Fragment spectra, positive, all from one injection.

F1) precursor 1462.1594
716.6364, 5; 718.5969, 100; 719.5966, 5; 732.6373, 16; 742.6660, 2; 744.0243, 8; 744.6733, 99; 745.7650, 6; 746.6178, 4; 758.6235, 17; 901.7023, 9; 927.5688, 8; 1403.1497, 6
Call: Unassigned. tR 1221 s.

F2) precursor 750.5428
91.0543, 11 [C7H7+]; 93.0700, 12 [C7H9+]; 95.0856, 13 [C7H11+]; 105.0701, 11 [C8H9+]; 107.0857, 10 [C8H11+]; 117.0702, 8 [C9H9+]; 119.0859, 19 [C9H11+]; 121.1015, 12 [C9H13+]; 129.0551, 11 [C6H9O3+]; 131.0860, 10 [C10H11+]; 133.1017, 14 [C10H13+]; 135.1174, 7 [C10H15+]; 145.1017, 7 [C11H13+]; 147.1173, 9 [C11H15+]; 203.1802, 17 [C15H23+]; 266.2852, 11 [C18H36N+]; 269.2275, 8 [C20H29+]; 292.3010, 20 [C20H38N+]; 361.2753, 83 [C23H37O3+]; 364.2627, 21 [C18H39NO4P+]; 387.2910, 100 [C25H39O3+]; 390.2785, 40 [C20H41NO4P+]
Call: The ion is C43H77NO7P+. Class: Glycerophospholipids. tR 1240 s.

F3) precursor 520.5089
252.2695, 13 [C17H34N+]; 256.2646, 2; 264.2694, 100 [C18H34N+]; 282.2801, 19 [C18H36NO+]
Call: [M+H-H2O]+ of Cer 18:1;O2/16:0, C34H67NO3 (rule-based lipid annotation). tR 1272 s.

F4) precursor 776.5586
91.0542, 6 [C7H7+]; 93.0699, 7 [C7H9+]; 95.0855, 5 [C7H11+]; 105.0700, 7 [C8H9+]; 107.0858, 5 [C8H11+]; 117.0702, 4 [C9H9+]; 119.0859, 7 [C9H11+]; 121.1015, 4 [C9H13+]; 129.0700, 3; 131.0859, 6 [C10H11+]; 133.1015, 5 [C10H13+]; 145.1015, 4 [C11H13+]; 147.1174, 3; 159.1174, 3; 161.1331, 2; 171.1172, 2; 184.0740, 65 [C5H15NO4P+]; 185.0776, 14; 186.0783, 5; 294.3166, 19 [C20H40N+]; 385.2751, 100 [C25H37O3+]; 392.2939, 27 [C20H43NO4P+]
Call: The ion is C45H79NO7P+. Class: Glycerophospholipids. tR 1312 s.

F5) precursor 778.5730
91.0543, 6 [C7H7+]; 93.0699, 10 [C7H9+]; 95.0856, 12 [C7H11+]; 105.0701, 6 [C8H9+]; 107.0857, 8 [C8H11+]; 109.1014, 7 [C8H13+]; 119.0859, 8 [C9H11+]; 121.1015, 9 [C9H13+]; 131.0860, 6 [C10H11+]; 133.1015, 8 [C10H13+]; 135.1174, 8 [C10H15+]; 147.1173, 4 [C11H15+]; 184.0740, 4 [C5H15NO4P+]; 266.2852, 12 [C18H36N+]; 292.3009, 7 [C20H38N+]; 364.2625, 21 [C18H39NO4P+]; 385.2748, 5 [C25H37O3+]; 386.2789, 9; 387.2825, 6; 389.3063, 82 [C25H41O3+]; 390.2784, 15 [C20H41NO4P+]; 415.3224, 100 [C27H43O3+]
Call: The ion is C45H81NO7P+. Class: Glycerophospholipids. tR 1320 s.

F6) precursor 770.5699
93.0699, 2; 95.0856, 4; 107.0858, 2; 109.1015, 3; 121.1015, 3; 123.1172, 2; 135.1173, 2; 184.0740, 33 [C5H15NO4P+]; 205.1960, 6 [C15H25+]; 267.2694, 3; 271.2430, 5 [C20H31+]; 332.2966, 5 [C22H38NO+]; 341.3062, 61 [C21H41O3+]; 363.2902, 3; 395.3174, 3; 629.5524, 100 [C41H73O4+]
Call: The ion is C43H81NO8P+. Class: Glycerophospholipids. tR 1349 s.

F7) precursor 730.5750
95.0856, 4; 97.1014, 2; 109.1016, 3; 121.1016, 4; 135.1173, 3; 149.1329, 2; 265.2535, 3; 266.2852, 3; 294.3168, 9 [C20H40N+]; 339.2908, 100 [C21H39O3+]; 364.2624, 7 [C18H39NO4P+]; 367.3219, 45 [C23H43O3+]; 392.2940, 16 [C20H43NO4P+]
Call: The ion is C41H81NO7P+. Class: Glycerophospholipids. tR 1402 s.

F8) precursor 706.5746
95.0861, 3; 97.1013, 3; 109.1010, 4 [C8H13+]; 184.0737, 11 [C5H15NO4P+]; 239.2381, 9 [C16H31O+]; 257.2466, 3; 282.2798, 17 [C18H36NO+]; 294.3167, 3; 297.2839, 3; 313.2750, 17 [C19H37O3+]; 314.2788, 21; 315.2814, 13; 392.2933, 3; 393.2991, 3; 394.2992, 3; 565.5574, 100 [C37H73O3+]
Call: The ion is C39H81NO7P+. Class: Glycerophospholipids. tR 1402 s.

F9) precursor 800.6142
95.0856, 8 [C7H11+]; 97.1013, 5 [C7H13+]; 109.1015, 6 [C8H13+]; 111.1171, 4; 121.1016, 4 [C9H13+]; 123.1172, 3; 135.1174, 5 [C10H15+]; 149.1331, 3; 184.0740, 62 [C5H15NO4P+]; 247.2430, 3; 265.2535, 8 [C18H33O+]; 308.2961, 5 [C20H38NO+]; 321.3165, 11 [C22H41O+]; 339.2910, 3; 395.3536, 3; 659.6002, 100 [C43H79O4+]
Call: The ion is C45H87NO8P+. Class: Glycerophospholipids. tR 1421 s.

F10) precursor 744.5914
95.0856, 4 [C7H11+]; 97.1012, 4; 109.1014, 3; 121.1015, 3; 123.1173, 2; 135.1173, 4; 149.1329, 3; 184.0740, 7 [C5H15NO4P+]; 266.2851, 4; 280.3009, 9 [C19H38N+]; 293.2846, 3; 339.2908, 19 [C21H39O3+]; 353.3063, 14 [C22H41O3+]; 364.2628, 7 [C18H39NO4P+]; 367.3219, 100 [C23H43O3+]; 378.2784, 17 [C19H41NO4P+]; 381.3377, 42 [C24H45O3+]; 392.2936, 2; 406.3094, 2
Call: C42H83NO7P+; most likely C42H82NO7P as [M+H]+. No structure assigned. Class: Glycerophospholipids. tR 1423 s.

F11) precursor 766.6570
236.2384, 2; 252.2697, 11 [C17H34N+]; 264.2697, 100 [C18H34N+]; 282.2804, 11 [C18H36NO+]; 340.3589, 3; 588.6106, 4 [C40H78NO+]; 604.6053, 2
Call: The ion is C46H88NO7+. Class: Sphingolipids. tR 1439 s.

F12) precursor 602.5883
250.2539, 12 [C17H32N+]; 262.2540, 100 [C18H32N+]; 264.2694, 5 [C18H34N+]; 280.2646, 19 [C18H34NO+]; 340.3589, 2
Call: The ion is C40H76NO2+. Class: Fatty Acyls. tR 1441 s.

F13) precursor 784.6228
95.0856, 4 [C7H11+]; 97.1013, 4; 109.1015, 3; 111.1171, 2; 121.1015, 3; 123.1172, 2; 135.1174, 3; 184.0740, 7 [C5H15NO4P+]; 292.3009, 8 [C20H38N+]; 311.2591, 3; 321.3167, 5 [C22H41O+]; 339.2907, 30 [C21H39O3+]; 348.3640, 2; 367.3218, 17 [C23H43O3+]; 390.2785, 16 [C20H41NO4P+]; 393.3385, 3; 395.3533, 100 [C25H47O3+]; 418.3103, 3; 421.3687, 3; 446.3413, 6 [C24H49NO4P+]
Call: Lipid PE O-40:3 (C45H86NO7P, [M+H]+); chains and positions are not fixed. tR 1451 s.

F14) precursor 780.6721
95.0856, 2; 120.9664, 8; 164.0088, 11; 250.2537, 14 [C17H32N+]; 252.2694, 12 [C17H34N+]; 264.2695, 100 [C18H34N+]; 278.2849, 4 [C19H36N+]; 279.2688, 3; 282.2800, 10 [C18H36NO+]; 307.3008, 3; 354.3744, 2; 469.2715, 2; 497.3023, 2; 602.6249, 5 [C41H80NO+]; 617.5890, 3; 618.6207, 3; 639.5704, 3; 737.5477, 9
Call: C47H90NO7+; most likely C47H91NO8 as [M+H-H2O]+. No structure assigned. Class: Sphingolipids. tR 1463 s.

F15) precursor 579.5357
95.0856, 31 [C7H11+]; 97.1013, 14 [C7H13+]; 99.0807, 1; 109.1015, 24 [C8H13+]; 111.1171, 7 [C8H15+]; 123.1173, 15 [C9H15+]; 125.1329, 3 [C9H17+]; 137.1330, 8 [C10H17+]; 139.1485, 1; 151.1486, 3 [C11H19+]; 165.1644, 2 [C12H21+]; 179.1803, 1; 221.2276, 3 [C16H29+]; 239.2379, 11 [C16H31O+]; 249.2587, 2 [C18H33+]; 267.2694, 7 [C18H35O+]; 579.5366, 100 [C37H71O4+ (precursor)]
Call: The ion is C37H71O4+. Class: Glycerolipids. tR 1468 s.

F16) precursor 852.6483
91.0542, 7 [C7H7+]; 93.0698, 4 [C7H9+]; 95.0855, 12 [C7H11+]; 97.1012, 4 [C7H13+]; 105.0699, 6 [C8H9+]; 107.0857, 4; 109.1013, 8 [C8H13+]; 117.0701, 4; 119.0858, 12 [C9H11+]; 121.1014, 5 [C9H13+]; 123.1171, 5 [C9H15+]; 131.0861, 4 [C10H11+]; 133.1015, 8 [C10H13+]; 147.1173, 4 [C11H15+]; 184.0740, 5 [C5H15NO4P+]; 203.1800, 16 [C15H23+]; 269.2272, 4 [C20H29+]; 330.2802, 9 [C22H36NO+]; 361.2753, 4 [C23H37O3+]; 425.4002, 100 [C27H53O3+]; 479.4105, 6 [C30H55O4+]; 711.6305, 97 [C47H83O4+]
Call: The ion is C49H91NO8P+. Class: Glycerophospholipids. tR 1480 s.

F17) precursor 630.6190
250.2540, 8 [C17H32N+]; 252.2695, 12 [C17H34N+]; 262.2542, 67 [C18H32N+]; 264.2696, 100 [C18H34N+]; 280.2646, 13 [C18H34NO+]; 282.2802, 18 [C18H36NO+]; 612.6099, 2
Call: Lipid: Cer 42:2;O2 (C42H81NO3, [M+H-H2O]+). tR 1491 s.

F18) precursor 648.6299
91.0632, 6; 99.1252, 8; 108.9314, 8; 159.9764, 7; 252.2700, 13 [C17H34N+]; 262.2537, 67 [C18H32N+]; 264.2693, 100 [C18H34N+]; 280.2659, 14; 282.2802, 17 [C18H36NO+]; 300.2813, 7; 301.9756, 8; 343.9436, 6; 577.0433, 7; 604.7518, 7; 644.7805, 6
Call: Cer 42:2;O2, C42H81NO3, [M+H]+; ceramide by its class-specific fragments. tR 1491 s.

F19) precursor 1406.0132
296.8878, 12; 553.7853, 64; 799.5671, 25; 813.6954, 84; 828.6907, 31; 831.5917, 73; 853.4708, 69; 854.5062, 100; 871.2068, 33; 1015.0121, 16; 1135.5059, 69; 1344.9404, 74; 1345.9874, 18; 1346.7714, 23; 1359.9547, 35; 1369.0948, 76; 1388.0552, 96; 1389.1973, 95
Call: Unassigned. tR 1551 s.

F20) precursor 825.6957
95.0855, 1 [C7H11+]; 97.1012, 1 [C7H13+]; 109.1014, 1 [C8H13+]; 121.1014, 1 [C9H13+]; 123.1173, 1 [C9H15+]; 135.1171, 1 [C10H15+]; 137.1332, 1 [C10H17+]; 237.2218, 1 [C16H29O+]; 265.2534, 1 [C18H33O+]; 521.4580, 5 [C33H61O4+]; 523.4735, 2; 543.4400, 5; 545.4568, 1; 547.4739, 7 [C35H63O4+]; 549.4901, 12 [C35H65O4+]; 569.4557, 8 [C35H62NaO4+]; 571.4713, 11; 575.5051, 6; 577.5207, 1; 597.4881, 7 [C37H66NaO4+]; 599.5045, 1; 825.6978, 100 [C51H94NaO6+ (precursor)]
Call: C51H94NaO6+; most likely C51H94O6 as [M+Na]+. No structure assigned. Class: Glycerolipids. tR 1649 s.

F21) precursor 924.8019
269.2340, 3; 287.1497, 4; 313.3008, 2; 339.3872, 3; 577.6177, 28; 601.6485, 3; 603.5724, 57 [C40H75O3+]; 604.2319, 2; 625.5745, 35; 651.5293, 14; 653.7508, 3; 889.8634, 6; 907.7780, 100 [C59H103O6+]; 908.5072, 5
Call: The ion is C59H106NO6+. Class: Glycerolipids. tR 1667 s.

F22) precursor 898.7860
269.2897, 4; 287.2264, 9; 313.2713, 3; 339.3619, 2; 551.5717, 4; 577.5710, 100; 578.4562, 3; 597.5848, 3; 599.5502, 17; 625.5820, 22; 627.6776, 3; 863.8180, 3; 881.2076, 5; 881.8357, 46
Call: The ion is C55H105NNaO6+. This ion alone may not settle the call. tR 1674 s.

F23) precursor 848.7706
95.0855, 18 [C7H11+]; 97.1012, 8 [C7H13+]; 109.1014, 13 [C8H13+]; 111.1170, 5 [C8H15+]; 121.1014, 12 [C9H13+]; 123.1171, 9 [C9H15+]; 135.1173, 13 [C10H15+]; 137.1329, 7 [C10H17+]; 149.1330, 6 [C11H17+]; 151.1485, 3; 219.2117, 5 [C16H27+]; 237.2221, 11 [C16H29O+]; 239.2376, 9 [C16H31O+]; 247.2429, 5 [C18H31+]; 265.2535, 16 [C18H33O+]; 313.2747, 6 [C19H37O3+]; 339.2906, 6 [C21H39O3+]; 549.4897, 100 [C35H65O4+]; 551.5052, 9 [C35H67O4+]; 575.5051, 84 [C37H67O4+]; 577.5209, 75 [C37H69O4+]; 603.5369, 18 [C39H71O4+]
Call: triacylglycerol; TG 50:2; C53H98O6; [M+NH4]+. tR 1677 s.

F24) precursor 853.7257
95.0856, 2 [C7H11+]; 109.1015, 1 [C8H13+]; 121.1015, 1 [C9H13+]; 123.1173, 1 [C9H15+]; 135.1174, 1 [C10H15+]; 265.2535, 2 [C18H33O+]; 549.4902, 11 [C35H65O4+]; 550.4942, 1; 551.5078, 1; 571.4716, 11; 572.4756, 1; 573.4875, 1; 575.5056, 10 [C37H67O4+]; 576.5073, 1; 577.5209, 8 [C37H69O4+]; 578.5243, 1; 597.4880, 12 [C37H66NaO4+]; 598.4920, 1; 599.5035, 8; 603.5368, 2 [C39H71O4+]; 625.5204, 2 [C39H70NaO4+]; 853.7280, 100 [C53H98NaO6+ (precursor)]
Call: C53H98NaO6+; most likely C53H98O6 as [M+Na]+. No structure assigned. Class: Glycerolipids. tR 1678 s.

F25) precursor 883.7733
95.0856, 1 [C7H11+]; 97.1013, 1 [C7H13+]; 109.1015, 1 [C8H13+]; 123.1171, 1 [C9H15+]; 239.2380, 1 [C16H31O+]; 265.2537, 1 [C18H33O+]; 267.2686, 1 [C18H35O+]; 577.5217, 12 [C37H69O4+]; 578.5266, 1; 579.5370, 9 [C37H71O4+]; 599.5039, 13 [C37H68NaO4+]; 601.5186, 7; 605.5525, 11 [C39H73O4+]; 606.5575, 1; 627.5350, 11 [C39H72NaO4+]; 883.7759, 100 [C55H104NaO6+ (precursor)]
Call: C55H104NaO6+; most likely C55H104O6 as [M+Na]+. No structure assigned. Class: Glycerolipids. tR 1750 s.

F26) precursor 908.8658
284.3023, 3; 357.6719, 4; 523.5409, 7; 551.6016, 5; 579.6418, 32; 605.7181, 3; 606.7932, 4; 607.6052, 100 [C40H79O3+]; 613.8259, 6; 625.6010, 7; 626.7450, 5; 635.7382, 31; 655.3380, 6; 663.7377, 10 [C46H95O+]; 664.5724, 4; 744.7435, 7; 808.7698, 5; 821.8010, 4; 836.8679, 3; 849.5344, 4; 851.0508, 5; 900.3420, 5
Call: C57H114NO6+; most likely C57H110O6 as [M+NH4]+. No structure assigned. Class: Glycerolipids. tR 1852 s.

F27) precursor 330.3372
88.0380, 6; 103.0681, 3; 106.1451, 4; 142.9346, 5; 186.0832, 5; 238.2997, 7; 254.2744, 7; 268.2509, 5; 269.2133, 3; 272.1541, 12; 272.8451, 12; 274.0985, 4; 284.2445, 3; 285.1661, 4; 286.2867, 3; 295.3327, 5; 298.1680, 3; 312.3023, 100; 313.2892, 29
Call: The ion is C20H44NO2+. tR 1955 s.
Possible structures for C20H40O2 [M+NH4]+ (probability): eicosanoate, CCCCCCCCCCCCCCCCCCCC(=O)O, p=0.30; ethyl stearate, CCCCCCCCCCCCCCCCCC(=O)OCC, p=0.06; Decyl decanoate, CCCCCCCCCCOC(=O)CCCCCCCCC, p=0.04; something else, p=0.60

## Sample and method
Species: Homo sapiens
Instrument: LTQ Orbitrap Velos
Genotype: empty vector control
Strain: HEK293T cell line
Material: cultured cells (lipid extract)
Method: positive ion mode lipidomics, LC-MS/MS
Title: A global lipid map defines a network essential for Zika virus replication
Tags: lipidomics, Zika virus
